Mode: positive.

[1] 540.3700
+++, > 50 %:
120.081 [C8H10N+] 166.087 [C9H12NO2+]
++, 15–50 %:
81.070 [C6H9+] 95.086 [C7H11+] 109.101 [C8H13+] 321.258 [C24H33+] 339.269 [C24H35O+] 504.347 [C33H46NO3+ (loss of 2 H2O)]
+, ≤ 15 %:
93.070 [C7H9+] 107.086 [C8H11+] 121.102 [C9H13+] 123.117 [C9H15+] 133.101 [C10H13+] 135.117 [C10H15+] 147.117 [C11H15+] 167.090 211.148 [C16H19+] 505.352
Assignment: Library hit: Phenylalanine conjugated chenodeoxycholic acid; C33H49NO5; [M+H]+; CC(CCC(=O)NC(Cc1ccccc1)C(=O)O)C1CCC2C3C(O)CC4CC(O)CCC4(C)C3CCC12C. Ambiguous: Phe-HDCA (CC(CCC(=O)NC(Cc1ccccc1)C(=O)O)C1CCC2C3CC(O)C4CC(O)CCC4(C)C3CCC12C) fits too. It comes off at 5.1 min.

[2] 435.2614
+++, > 50 %:
72.081 [C4H10N+] 86.097 [C5H12N+]
++, 15–50 %:
70.066 [C4H8N+] 84.081 [C5H10N+] 88.039 [C3H6NO2+] 120.081 [C8H10N+] 129.102 [C6H13N2O+] 143.118 [C7H15N2O+] 171.113 [C8H15N2O2+] 265.155 [C14H21N2O3+ (loss of C8H14N2O2)] 348.123 435.261 [C22H35N4O5+ (precursor)]
+, ≤ 15 %:
110.071 [C5H8N3+] 136.076 [C8H10NO+] 166.087 [C9H12NO2+] 185.165 [C10H21N2O+] 187.108 [C8H15N2O3+] 419.198
Assignment: Likely formula C22H34N4O5 ([M+H]+, ion C22H35N4O5+). Likely class: Polypeptides. (p = 0.95). It comes off at 2.5 min.

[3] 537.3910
+++, > 50 %:
84.081 [C5H10N+] 129.102 [C6H13N2O+] 537.391 [C30H53N2O6+ (precursor)]
++, 15–50 %:
72.081 [C4H10N+] 86.097 [C5H12N+] 130.086 [C6H12NO2+] 147.113 [C6H15N2O2+] 180.102 [C10H14NO2+] 185.165 [C10H21N2O+]
+, ≤ 15 %:
70.066 [C4H8N+] 85.065 120.081 [C8H10N+] 145.102 [C11H13+] 167.055 213.161 [C11H21N2O2+] 299.062 501.369 [C30H49N2O4+ (loss of 2 H2O)] 519.380 [C30H51N2O5+ (loss of H2O)]
Assignment: Likely formula C30H52N2O6 ([M+H]+, ion C30H53N2O6+). Likely class: Steroids and steroid derivatives. (p = 0.95). It comes off at 3.0 min.
Possible structures for C30H52N2O6 [M+H]+ (probability): Lys-bMCA, CC(CCC(=O)NC(CCCCN)C(=O)O)C1CCC2C3C(O)C(O)C4CC(O)CCC4(C)C3CCC12C (in silico), p=7% | Lys-CA, CC(CCC(=O)NC(CCCCN)C(=O)O)C1CCC2C3C(O)CC4CC(O)CCC4(C)C3CC(O)C12C, p=5% | none of these, p=88%

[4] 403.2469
+++, > 50 %:
403.247 [C24H35O5+ (precursor)]
++, 15–50 %:
367.227 [C24H31O3+ (loss of 2 H2O)] 385.237 [C24H33O4+ (loss of H2O)]
+, ≤ 15 %:
81.070 [C6H9+] 93.070 [C7H9+] 95.086 [C7H11+] 107.085 [C8H11+] 119.086 [C9H11+] 135.081 145.101 [C11H13+] 159.117 [C12H15+] 255.138 273.148 339.232 [C23H31O2+ (loss of CH2O2 + H2O)] 349.216 [C24H29O2+ (loss of 3 H2O)] 357.243 368.229 386.240
Assignment: Tentative: Dehydrocholic acid (C24H34O5, [M+H]+), CC(CCC(=O)O)C1CCC2C3C(=O)CC4CC(=O)CCC4(C)C3CC(=O)C12C, or a close isomer. Class: Lipids and lipid-like molecules / Steroids and steroid derivatives. It comes off at 3.5 min.

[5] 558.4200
+++, > 50 %:
59.050 [C3H7O+]
++, 15–50 %:
117.091 [C6H13O2+] 120.081 166.086 [C9H12NO2+] 175.133 [C9H19O3+]
+, ≤ 15 %:
57.034 [C3H5O+] 81.070 93.070 95.086 [C7H11+] 99.081 107.086 [C8H11+] 109.065 115.076 121.102 128.071 167.090 180.101 [C10H14NO2+] 467.266
Assignment: The ion is C27H60NO10+. Likely class: Organooxygen compounds. (p = 0.98). It comes off at 4.3 min.

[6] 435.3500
+++, > 50 %:
209.117 [C12H17O3+]
++, 15–50 %:
81.070 [C6H9+] 93.070 [C7H9+] 95.086 [C7H11+] 107.086 [C8H11+] 109.101 [C8H13+] 121.101 [C9H13+] 135.081 [C9H11O+] 135.117 [C10H15+] 139.050 145.102 [C11H13+] 147.117 [C11H15+] 159.117 [C12H15+] 381.317 [C27H41O+ (loss of 3 H2O)] 399.327 [C27H43O2+ (loss of 2 H2O)] 400.330
+, ≤ 15 %:
133.101 [C10H13+] 173.133 [C13H17+]
Assignment: The ion is C27H47O4+. This ion alone may not settle the call. (p = 0.93). It comes off at 4.4 min.

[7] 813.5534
+++, > 50 %:
353.248 [C24H33O2+] 371.259 [C24H35O3+]
++, 15–50 %:
335.237 [C24H31O+] 336.240 354.252 389.269 [C24H37O4+]
+, ≤ 15 %:
107.086 [C8H11+] 133.101 [C10H13+] 135.117 [C10H15+] 145.101 [C11H13+] 147.117 [C11H15+] 157.101 [C12H13+] 159.117 [C12H15+] 189.127 [C13H17O+] 325.253 [C23H33O+] 343.264 [C23H35O2+] 372.264 429.262 [C26H37O5+]
Assignment: The ion is C48H77O10+. Likely class: Steroids and steroid derivatives. (p = 0.92). It comes off at 4.2 min.

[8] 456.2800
+++, > 50 %:
70.066 [C4H8N+] 86.097 [C5H12N+] 229.155 [C11H21N2O3+]
++, 15–50 %:
72.081 [C4H10N+] 84.081 [C5H10N+] 120.081 [C8H10N+] 129.102 [C6H13N2O+] 200.140 [C9H18N3O2+]
+, ≤ 15 %:
74.060 [C3H8NO+] 84.045 [C4H6NO+] 87.055 101.071 [C4H9N2O+] 110.072 [C5H8N3+] 136.076 [C8H10NO+] 143.118 155.118 [C8H15N2O+] 183.113 [C9H15N2O2+] 230.158
Assignment: The ion is C21H38N5O6+. (p = 0.99). It comes off at 2.4 min.

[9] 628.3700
+++, > 50 %:
70.066 [C4H8N+] 72.081 [C4H10N+] 86.097 [C5H12N+]
++, 15–50 %:
84.045 [C4H6NO+] 84.081 [C5H10N+] 101.071 [C4H9N2O+] 136.076 [C8H10NO+] 157.097 [C7H13N2O2+] 185.092 [C8H13N2O3+] 200.103 [C8H14N3O3+] 238.119 [C11H16N3O3+] 256.130 384.188 [C16H26N5O6+]
+, ≤ 15 %:
120.081 [C8H10N+] 129.102 [C6H13N2O+] 169.097 [C8H13N2O2+] 273.154 [C9H19N7O3+•] 297.156
Assignment: Likely formula C28H49N7O9 ([M+H]+, ion C28H50N7O9+). Likely class: Polypeptides. (p = 0.92). It comes off at 2.4 min.

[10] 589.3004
+++, > 50 %:
180.102 [C10H14NO2+] 299.138 [C17H19N2O3+] 464.218 [C26H30N3O5+ (loss of C7H11NO)] 465.225 [C26H31N3O5+•]
++, 15–50 %:
297.122 [C17H17N2O3+] 303.170 [C17H23N2O3+] 373.275 450.203 [C25H28N3O5+ (loss of C8H13NO)] 466.232 [C26H32N3O5+ (loss of C7H9NO)] 589.303 [C33H41N4O6+ (precursor)]
+, ≤ 15 %:
70.066 [C4H8N+] 81.070 [C6H9+] 107.086 [C8H11+] 300.142 337.251 343.126 355.264 [C24H35O2+] 390.184
Assignment: Likely formula C33H40N4O6 ([M+H]+, ion C33H41N4O6+). Likely class: Tetrapyrroles and derivatives. (p = 0.94). It comes off at 3.6 min.
Possible structures for C33H40N4O6 [M+H]+ (probability): CCC1=C(C)C(C=c2[nH]c(=Cc3[nH]c(CC4NC(=O)C(C)=C4CC)c(C)c3CCC(=O)O)c(CCC(=O)O)c2C)=NC1=O, p=30% | none of these, p=70%

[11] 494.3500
+++, > 50 %:
81.070 [C6H9+] 95.086 [C7H11+] 109.101 [C8H13+] 149.096 [C10H13O+]
++, 15–50 %:
93.070 [C7H9+] 107.086 [C8H11+] 119.086 [C9H11+] 120.065 [C4H10NO3+] 121.101 [C9H13+] 123.117 [C9H15+] 135.117 [C10H15+] 157.101 [C12H13+] 159.117 [C12H15+] 161.133 [C12H17+] 165.091 [C10H13O2+] 189.127 [C13H17O+] 431.246 449.259
Assignment: Ion C28H48NO6+; neutral C28H47NO6, RDBE 6; structure open. It comes off at 4.4 min.

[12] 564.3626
+++, > 50 %:
89.060 [C4H9O2+] 133.086 [C6H13O3+]
++, 15–50 %:
70.066 72.081 86.097 177.113 [C8H17O4+]
+, ≤ 15 %:
74.061 84.045 84.081 87.044 [C4H7O2+] 90.063 120.081 129.102 131.070 134.090 136.076 143.118 547.328
Assignment: The ion is C24H54NO13+. Likely class: Organooxygen compounds. (p = 1.00). It comes off at 2.4 min.

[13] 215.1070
+++, > 50 %:
105.070 [C8H9+ (loss of C6H6O2)] 137.060 [C8H9O2+ (loss of C6H6)]
++, 15–50 %:
215.107 [C14H15O2+ (precursor)]
+, ≤ 15 %:
91.054 106.073 109.065 123.044 [C7H7O2+ (loss of C7H8)] 138.063
Assignment: The ion is C14H15O2+. Likely class: Stilbenes. (p = 1.00). It comes off at 4.0 min.

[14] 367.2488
+++, > 50 %:
313.215 [C21H29O2+ (loss of 3 H2O)] 331.227 [C21H31O3+ (loss of 2 H2O)] 349.238 [C21H33O4+ (loss of H2O)]
++, 15–50 %:
81.070 [C6H9+] 93.070 [C7H9+] 95.086 [C7H11+] 105.070 [C8H9+] 107.086 [C8H11+] 119.086 [C9H11+] 131.086 [C10H11+] 133.101 [C10H13+] 145.101 [C11H13+] 147.117 [C11H15+] 157.101 [C12H13+] 159.117 [C12H15+] 285.186 295.205 [C21H27O+ (loss of H8O4)] 332.230
Assignment: Level 3: related to the [M+H]+ ion of Ciprostene, CCCCCC(O)C=CC1C(O)CC2(C)CC(=CCCCC(=O)O)CC12, with +O -CH2 (+1.9793 Da). (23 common, 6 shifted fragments) Formula C21H34O5, [M+H]+. The link is tentative. It comes off at 3.0 min.

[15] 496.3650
+++, > 50 %:
149.096 [C10H13O+] 425.304 [C28H41O3+ (loss of H9NO3)]
++, 15–50 %:
81.070 [C6H9+] 95.086 [C7H11+] 107.086 [C8H11+] 109.101 [C8H13+] 145.101 [C11H13+] 159.117 [C12H15+] 407.294 [C28H39O2+ (loss of H11NO4)] 426.307 443.315 [C28H43O4+ (loss of 2 H2O + NH3)]
+, ≤ 15 %:
69.070 [C5H9+] 121.101 [C9H13+] 133.102 [C10H13+] 147.117 [C11H15+] 201.128 [C14H17O+] 213.164 [C16H21+] 444.319
Assignment: Likely formula C28H46O6 ([M+NH4]+, ion C28H50NO6+). Likely class: Steroids and steroid derivatives. (p = 0.95). It comes off at 4.6 min.
Possible structures for C28H46O6 [M+NH4]+ (probability): CC(CC=CC(CO)CC(=O)O)C1CCC2C3C(O)CC4CC(O)CCC4(C)C3CC(O)C12C, p=14% | CCC1C(O)C2C(CC(O)C3(C)C(C(C)CC4(C(=O)O)CC4O)CCC23)C2(C)CCC(O)CC12, p=6% | none of these, p=80%

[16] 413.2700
+++, > 50 %:
413.267 [C26H37O4+ (precursor)]
+, ≤ 15 %:
81.070 [C6H9+] 95.086 [C7H11+] 107.086 [C8H11+] 119.086 [C9H11+] 121.101 [C9H13+] 133.101 [C10H13+] 135.117 [C10H15+] 145.101 [C11H13+] 147.117 [C11H15+] 159.117 [C12H15+] 161.133 [C12H17+] 213.164 [C16H21+] 337.252 [C24H33O+ (loss of C2H4O3)] 355.264 [C24H35O2+ (loss of C2H2O2)] 359.286 373.274 395.294
Assignment: Formula only (level 4): C26H36O4, [M+H]+. It comes off at 5.0 min.

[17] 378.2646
+++, > 50 %:
269.190 [C19H25O+ (loss of C3H11NO3)] 315.196 [C20H27O3+ (loss of C2H9NO)]
++, 15–50 %:
251.180 [C19H23+ (loss of C3H13NO4)] 270.193 316.199
+, ≤ 15 %:
81.070 [C6H9+] 85.065 [C5H9O+] 95.086 [C7H11+] 109.101 [C8H13+] 157.101 [C12H13+] 175.112 [C12H15O+] 195.117 [C15H15+ (loss of C7H21NO4)] 213.129 252.182 297.184 [C20H25O2+ (loss of C2H11NO2)] 341.286 359.222 360.257
Assignment: The ion is C22H36NO4+. Likely class: Prenol lipids. (p = 0.99). It comes off at 4.0 min.

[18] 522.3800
+++, > 50 %:
86.097 [C5H12N+] 132.102 [C6H14NO2+]
++, 15–50 %:
337.253 468.348 [C30H46NO3+ (loss of 3 H2O)]
+, ≤ 15 %:
81.070 [C6H9+] 93.070 [C7H9+] 107.086 [C8H11+] 109.101 [C8H13+] 121.101 [C9H13+] 133.103 145.101 [C11H13+] 147.117 [C11H15+] 159.117 [C12H15+] 161.132 [C12H17+] 173.133 [C13H17+] 319.242 469.352 486.359 [C30H48NO4+ (loss of 2 H2O)]
Assignment: Likely formula C30H51NO6 ([M+H]+, ion C30H52NO6+). Likely class: Steroids and steroid derivatives. (p = 0.96). It comes off at 4.1 min.
Possible structures for C30H51NO6 [M+H]+ (probability): CC(C)CC(NC(=O)CCC(C)C1CCC2C3C(O)C(O)C4CC(O)CCC4(C)C3CCC12C)C(=O)O (in silico), p=20% | Ile/Leu-gMCA, CCC(C)C(NC(=O)CCC(C)C1CCC2C3C(O)C(O)C4CC(O)CCC4(C)C3CCC12C)C(=O)O (in silico), p=3% | none of these, p=77%

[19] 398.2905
+++, > 50 %:
253.195 [C19H25+ (loss of C3H15NO5)] 299.200 [C20H27O2+ (loss of C2H13NO3)] 327.232 [C22H31O2+ (loss of H9NO3)] 345.244 [C22H33O3+ (loss of 2 H2O + NH3)]
++, 15–50 %:
81.070 [C6H9+] 95.086 [C7H11+] 107.086 [C8H11+] 109.101 [C8H13+] 121.101 [C9H13+] 133.101 [C10H13+] 145.101 [C11H13+] 147.117 [C11H15+] 159.117 [C12H15+] 271.205 [C19H27O+ (loss of C3H13NO4)] 273.150 299.237 [C21H31O+ (loss of CH9NO4)] 328.235 381.243
Assignment: Likely formula C22H36O5 ([M+NH4]+, ion C22H40NO5+). (p = 0.94). It comes off at 3.6 min.
Possible structures for C22H36O5 [M+NH4]+ (probability): Dinorhyocholic acid, CC(C(=O)O)C1CCC2C3C(O)C(O)C4CC(O)CCC4(C)C3CCC12C, p=11% | Dinoravicholic acid, CC(C(=O)O)C1C(O)CC2C3C(O)CC4CC(O)CCC4(C)C3CCC21C, p=7% | CC(C(=O)O)C1CCC2C3CCC4CC(O)(O)CCC4(C)C3CC(O)C12C, p=4% | none of these, p=78%

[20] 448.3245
+++, > 50 %:
75.027 [C3H7S+] 430.313 [C27H44NOS+ (loss of H2O)]
++, 15–50 %:
81.070 [C6H9+] 92.053 [C3H10NS+] 95.086 [C7H11+] 107.086 [C8H11+] 109.101 [C8H13+] 119.086 [C9H11+] 121.101 [C9H13+] 133.101 [C10H13+] 135.117 [C10H15+] 145.101 [C11H13+] 147.117 [C11H15+] 149.133 [C11H17+] 161.132 [C12H17+] 413.304 431.316 448.325 [C27H46NO2S+ (precursor)]
Assignment: Ion formula probably C27H46NO2S+. (p = 0.84). It comes off at 4.9 min.

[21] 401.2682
+++, > 50 %:
383.257 [C25H35O3+ (loss of H2O)] 401.270 [C25H37O4+ (precursor)]
++, 15–50 %:
81.070 [C6H9+] 93.070 [C7H9+] 95.086 [C7H11+] 99.081 107.086 [C8H11+] 109.101 [C8H13+] 119.086 [C9H11+] 121.101 [C9H13+] 133.101 [C10H13+] 145.102 [C11H13+] 147.117 [C11H15+] 149.133 [C11H17+] 159.117 [C12H15+] 211.149 [C16H19+ (loss of C9H18O4)] 365.248 [C25H33O2+ (loss of 2 H2O)] 384.261
Assignment: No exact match. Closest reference: 9-acetyl-17-hydroxy-10,14-dimethyl-20-oxahexacyclo[11.9.0.0<2,10>.0<4,9>.0<14, 19>.0<19,21>]docosane, CC(=O)C12CCCCC1CC1C3CC4OC45CC(O)CCC5(C)C3CCC12C ([M+H]+ 387.2894), shifted by +13.9793 (+O -H2). (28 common, 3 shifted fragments) Formula C25H36O4, [M+H]+. Treat the relationship as a lead only. It comes off at 4.4 min.

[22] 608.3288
+++, > 50 %:
187.144 [C9H19N2O2+]
++, 15–50 %:
74.060 [C3H8NO+] 86.097 [C5H12N+] 120.081 [C8H10N+] 215.139 [C10H19N2O3+] 235.108 [C12H15N2O3+] 263.103 [C13H15N2O4+] 330.166 [C14H24N3O6+]
+, ≤ 15 %:
70.065 [C4H8N+] 72.081 [C4H10N+] 101.071 [C4H9N2O+] 121.084 132.102 [C6H14NO2+] 136.076 [C8H10NO+] 143.118 [C7H15N2O+] 188.148 236.112 279.170 [C15H23N2O3+]
Assignment: Likely formula C29H45N5O9 ([M+H]+, ion C29H46N5O9+). (p = 1.00). It comes off at 3.0 min.

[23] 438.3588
+++, > 50 %:
81.070 [C6H9+] 95.086 [C7H11+] 107.086 [C8H11+] 109.101 [C8H13+] 121.101 [C9H13+] 123.117 [C9H15+] 133.101 [C10H13+] 135.117 [C10H15+]
++, 15–50 %:
69.070 [C5H9+] 93.070 [C7H9+] 119.086 [C9H11+] 145.101 [C11H13+] 147.117 [C11H15+] 149.096 [C10H13O+] 159.117 [C12H15+] 161.133 [C12H17+] 173.133 [C13H17+] 285.243 [C17H33O3+ (loss of C9H15NO)]
Assignment: The ion is C26H48NO4+. (p = 1.00). It comes off at 4.9 min.

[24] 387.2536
+++, > 50 %:
175.112 [C12H15O+] 193.122 [C12H17O2+ (loss of C12H18O2)] 351.232 [C24H31O2+ (loss of 2 H2O)] 369.243 [C24H33O3+ (loss of H2O)] 387.254 [C24H35O4+ (precursor)]
++, 15–50 %:
81.070 95.086 99.044 107.086 [C8H11+] 119.086 [C9H11+] 133.101 [C10H13+] 147.117 [C11H15+] 157.101 [C12H13+] 185.132 [C14H17+] 315.195 333.221 [C24H29O+ (loss of 3 H2O)] 352.236 370.247
Assignment: Level 3: related to the [M+H-H2O]+ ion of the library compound, CC(CCC(=O)O)C1CCC2C3C(=O)CC4CC(=O)CCC4(C)C3CCC12C, with +O (+15.9949 Da). (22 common, 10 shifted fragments) Ion formula C24H35O4+. The formula is firmer than the structure. It comes off at 3.1 min.

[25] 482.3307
+++, > 50 %:
75.027 [C3H7S+]
++, 15–50 %:
92.053 [C3H10NS+] 411.289 428.298 [C27H42NOS+ (loss of 3 H2O)] 429.300 446.309 [C27H44NO2S+ (loss of 2 H2O)]
+, ≤ 15 %:
95.086 [C7H11+] 107.086 [C8H11+] 121.101 [C9H13+] 133.101 [C10H13+] 147.117 [C11H15+] 159.117 [C12H15+] 174.095 [C8H16NOS+] 199.148 [C15H19+] 213.164 [C16H21+] 337.252 [C24H33O+ (loss of C3H15NO3S)] 393.278 447.310
Assignment: Ion formula probably C27H48NO4S+. (p = 0.67). It comes off at 4.0 min.
Possible structures for C27H47NO4S [M+H]+ (probability): CSCCNC(=O)CCC(C)C1CCC2C3C(O)C(O)C4CC(O)CCC4(C)C3CCC12C, p=23% | CSCCNC(=O)CCC(C)C1CCC2C3C(O)CC4CC(O)CCC4(C)C3CC(O)C12C, p=23% | none of these, p=54%

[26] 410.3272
+++, > 50 %:
257.211 [C15H29O3+ (loss of C9H15NO)] 357.279 [C24H37O2+ (loss of 2 H2O + NH3)]
++, 15–50 %:
57.070 [C4H9+] 81.070 [C6H9+] 95.086 [C7H11+] 107.086 [C8H11+] 109.101 [C8H13+] 121.101 [C9H13+] 133.101 [C10H13+] 135.117 [C10H15+] 147.117 [C11H15+] 155.010 159.117 [C12H15+] 161.133 [C12H17+] 328.271 356.267 358.283 374.278
Assignment: The ion is C24H44NO4+. Likely class: Steroids and steroid derivatives. (p = 0.99). It comes off at 4.4 min.
Possible structures for C24H40O4 [M+NH4]+ (probability): Hyodeoxycholic acid, CC(CCC(=O)O)C1CCC2C3CC(O)C4CC(O)CCC4(C)C3CCC12C, p=7% | Deoxycholic acid, CC(CCC(=O)O)C1CCC2C3CCC4CC(O)CCC4(C)C3CC(O)C12C, p=3% | Avideoxycholic acid, CC(CCC(=O)O)C1C(O)CC2C3CCC4CC(O)CCC4(C)C3CCC21C, p=3% | none of these, p=87%

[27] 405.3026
+++, > 50 %:
145.101 [C11H13+] 309.257 [C23H33+ (loss of C2H8O4)] 355.264 [C24H35O2+ (loss of CH6O2)]
++, 15–50 %:
95.086 [C7H11+] 107.086 [C8H11+] 109.101 [C8H13+] 147.117 [C11H15+] 149.133 [C11H17+] 199.148 [C15H19+] 201.164 [C15H21+] 213.164 [C16H21+ (loss of C9H20O4)] 215.180 [C16H23+ (loss of C9H18O4)] 310.261 337.253 [C24H33O+ (loss of CH8O3)] 356.267 369.279 [C25H37O2+ (loss of 2 H2O)] 373.274 [C24H37O3+ (loss of CH4O)]
+, ≤ 15 %:
81.070 [C6H9+]
Assignment: Neutral formula C25H40O4 ([M+H]+); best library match methyl (3alpha)-3-hydroxy-12-oxocholan-24-oate, SMILES COC(=O)CCC(C)C1CCC2C3CCC4CC(O)CCC4(C)C3CC(=O)C12C. Isomers are not excluded. (Steroids and steroid derivatives). It comes off at 5.2 min.

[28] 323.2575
+++, > 50 %:
81.070 [C6H9+] 95.086 [C7H11+] 107.086 [C8H11+] 109.101 [C8H13+] 121.101 [C9H13+] 123.117 [C9H15+] 135.117 [C10H15+ (loss of C10H20O3)] 149.133 [C11H17+ (loss of C9H18O3)] 173.132 [C13H17+ (loss of C7H18O3)] 269.226 [C20H29+ (loss of 3 H2O)] 275.236 287.236 [C20H31O+ (loss of 2 H2O)] 305.247 [C20H33O2+ (loss of H2O)]
++, 15–50 %:
93.070 [C7H9+] 139.112 147.117 [C11H15+ (loss of C9H20O3)] 161.133 [C12H17+ (loss of C8H18O3)] 229.195
Assignment: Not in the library, but it fragments like rosiptor (C=C1CCC2C(CN)C(C3(C)CCC(O)CC3CO)CCC12C) offset by +0.9840 = +O -HN. 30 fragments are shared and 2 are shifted. Ion C20H35O3+, neutral C20H34O3. Treat the relationship as a lead only. It comes off at 4.4 min.

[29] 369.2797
+++, > 50 %:
369.279 [C25H37O2+ (precursor)]
++, 15–50 %:
81.070 [C6H9+] 93.070 [C7H9+] 95.086 [C7H11+] 105.070 [C8H9+] 107.086 [C8H11+] 115.075 [C6H11O2+] 119.086 [C9H11+] 121.101 [C9H13+] 133.101 [C10H13+] 145.101 [C11H13+] 147.117 [C11H15+] 159.117 [C12H15+] 161.133 [C12H17+] 173.133 [C13H17+ (loss of C12H20O2)] 199.148 [C15H19+ (loss of C10H18O2)] 213.164 [C16H21+ (loss of C9H16O2)]
+, ≤ 15 %:
337.252 [C24H33O+ (loss of CH4O)]
Assignment: The ion is C25H37O2+. Likely class: Steroids and steroid derivatives. (p = 1.00). It comes off at 4.6 min.

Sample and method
Species: Rattus norvegicus
Mass spectrometer: Q Exactive
Study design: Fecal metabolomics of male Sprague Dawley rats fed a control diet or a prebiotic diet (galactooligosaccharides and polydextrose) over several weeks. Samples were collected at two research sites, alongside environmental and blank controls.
Sample: material: feces
Project: ONR RatStudy
Keywords: Sleep Deprivation
